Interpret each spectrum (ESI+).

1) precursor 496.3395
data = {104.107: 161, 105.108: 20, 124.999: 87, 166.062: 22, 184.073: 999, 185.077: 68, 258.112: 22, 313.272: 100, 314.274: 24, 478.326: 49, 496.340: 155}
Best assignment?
LPC 16:0, C24H50NO7P, [M+H]+; lysophosphatidylcholine by its class-specific fragments. The spectrum gives chain length, not branching or attachment site. Eluted at 547 s.
Fragment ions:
496.340 C24H51NO7P+ precursor
478.326 C24H49NO6P+ loss of H2O
313.272 C19H37O3+ loss of C5H14NO4P
184.073 C5H15NO4P+
124.999 C2H6O4P+
104.107 C5H14NO+

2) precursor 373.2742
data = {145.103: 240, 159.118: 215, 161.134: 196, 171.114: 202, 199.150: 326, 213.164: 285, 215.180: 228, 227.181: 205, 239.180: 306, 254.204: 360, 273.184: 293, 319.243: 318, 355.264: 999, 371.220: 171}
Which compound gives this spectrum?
Ion formula C24H37O3+; adduct and structure open. Likely class: Steroids and steroid derivatives. Estimated probability 0.98. Eluted at 849 s.
Fragment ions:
355.264 C24H35O2+ loss of H2O
319.243 C24H31+ loss of 3 H2O
273.184 C18H25O2+ loss of C6H12O
239.180 C18H23+ loss of C6H14O3
227.181 C17H23+ loss of C7H14O3
215.180 C16H23+ loss of C8H14O3
213.164 C16H21+ loss of C8H16O3
161.134 C12H17+
159.118 C12H15+

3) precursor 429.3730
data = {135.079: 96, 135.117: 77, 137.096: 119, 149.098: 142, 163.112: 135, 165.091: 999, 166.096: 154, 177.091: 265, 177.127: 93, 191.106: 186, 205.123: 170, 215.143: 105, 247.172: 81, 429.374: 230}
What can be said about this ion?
Ion formula C29H49O2+; adduct and structure open. Likely class: Prenol lipids. Estimated probability 0.98. Eluted at 854 s.
Fragment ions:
429.374 C29H49O2+ precursor
215.143 C15H19O+
205.123 C13H17O2+
191.106 C12H15O2+
177.127 C12H17O+
177.091 C11H13O2+
165.091 C10H13O2+
163.112 C11H15O+
137.096 C9H13O+
135.117 C10H15+
Chance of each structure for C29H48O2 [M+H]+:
Cc1c(C)c2c(c(C)c1O)CCC(C)(C=CCC(C)CCCC(C)CCCC(C)C)O2: 26%
none of these: 74%

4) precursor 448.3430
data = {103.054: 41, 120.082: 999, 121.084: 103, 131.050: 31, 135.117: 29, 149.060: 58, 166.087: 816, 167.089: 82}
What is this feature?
Ion formula C27H46NO4+; adduct and structure open. Likely class: Carboxylic acids and derivatives. Estimated probability 1.00. Eluted at 629 s.
Fragment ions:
166.087 C9H12NO2+
149.060 C9H9O2+
120.082 C8H10N+
103.054 C8H7+

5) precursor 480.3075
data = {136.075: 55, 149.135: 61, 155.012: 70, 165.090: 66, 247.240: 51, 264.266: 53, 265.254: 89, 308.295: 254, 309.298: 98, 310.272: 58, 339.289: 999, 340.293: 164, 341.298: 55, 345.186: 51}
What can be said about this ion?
lysophosphatidylethanolamine; LPE 18:1; C23H46NO7P; [M+H]+. Eluted at 557 s.
Fragment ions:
339.289 C21H39O3+ loss of C2H8NO4P
310.272 C19H36NO2+ loss of C4H11O5P
308.295 C20H38NO+ loss of C3H9O6P
265.254 C18H33O+
264.266 C18H34N+
247.240 C18H31+
165.090 C10H13O2+
136.075 C8H10NO+

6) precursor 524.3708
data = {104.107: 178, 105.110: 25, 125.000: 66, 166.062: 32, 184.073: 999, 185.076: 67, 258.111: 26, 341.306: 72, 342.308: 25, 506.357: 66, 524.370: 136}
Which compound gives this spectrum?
[M+H]+ of LPC 18:0, C26H54NO7P (rule-based lipid annotation). Eluted at 608 s.
Fragment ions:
524.370 C26H55NO7P+ precursor
506.357 C26H53NO6P+ loss of H2O
341.306 C21H41O3+ loss of C5H14NO4P
184.073 C5H15NO4P+
125.000 C2H6O4P+
104.107 C5H14NO+

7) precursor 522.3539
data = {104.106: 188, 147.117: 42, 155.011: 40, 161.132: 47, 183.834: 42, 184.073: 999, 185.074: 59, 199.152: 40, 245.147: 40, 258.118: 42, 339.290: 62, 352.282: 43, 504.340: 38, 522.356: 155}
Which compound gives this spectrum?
Fragments are those of a lysophosphatidylcholine. Mass fits LPC 18:1, C26H52NO7P, as [M+H]+. The chain is known only by its carbons and double bonds. Eluted at 564 s.
Fragment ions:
522.356 C26H53NO7P+ precursor
352.282 C21H38NO3+ loss of C5H15O4P
339.290 C21H39O3+ loss of C5H14NO4P
184.073 C5H15NO4P+
161.132 C12H17+
147.117 C11H15+
104.106 C5H14NO+

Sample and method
Organisms in the study include: Homo sapiens, Rattus norvegicus
Acquired on: maXis
Preparation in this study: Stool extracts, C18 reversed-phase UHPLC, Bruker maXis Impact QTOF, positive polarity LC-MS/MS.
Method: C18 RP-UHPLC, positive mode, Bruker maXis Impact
Material: stool
Data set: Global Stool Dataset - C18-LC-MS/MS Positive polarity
